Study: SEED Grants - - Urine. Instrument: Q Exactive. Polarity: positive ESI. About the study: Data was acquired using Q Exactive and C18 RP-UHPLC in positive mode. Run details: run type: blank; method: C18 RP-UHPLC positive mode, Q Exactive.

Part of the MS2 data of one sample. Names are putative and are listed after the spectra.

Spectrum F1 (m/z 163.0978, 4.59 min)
54.0343 50 C3H4N+
80.0370 13 C4H4N2+•
81.0448 39 C4H5N2+
82.0527 33
105.0335 28
122.0713 100 C6H8N3+
123.0794 21 C6H9N3+•
136.0869 31 C7H10N3+
140.0818 27
163.0978 55 C8H11N4+ (precursor)
Spectrum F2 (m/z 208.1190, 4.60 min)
54.0343 5 C3H4N+
83.0605 7 C4H7N2+
95.0603 12 C5H7N2+
114.0662 100 C4H8N3O+
126.0663 16 C5H8N3O+
137.0823 11 C6H9N4+
167.0563 27
179.0927 5 C8H11N4O+
190.1075 11
208.1178 7 C9H14N5O+ (precursor)
Spectrum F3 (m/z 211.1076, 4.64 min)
56.0500 1
68.0498 1 C4H6N+
70.0654 20 C4H8N+
86.0601 19 C4H8NO+
98.0600 9 C5H8NO+
114.0548 6 C5H8NO2+
124.0867 1
164.0820 1
194.0920 4
211.1076 100 C10H15N2O3+ (precursor)

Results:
F1 (163.0978): Ion formula C8H11N4+; adduct and structure open.
F2 (208.1190): Tentative composition C9H14N5O+.
F3 (211.1076): Ion C10H15N2O3+, likely [M+H]+ of C10H14N2O3; structure open. Class: Carboxylic acids and derivatives.
Ranked candidates for C10H14N2O3 [M+H]+: Cyclic-Pro-hyp, O=C1C2CC(O)CN2C(=O)C2CCCN12 (0.38); none of these (0.62)
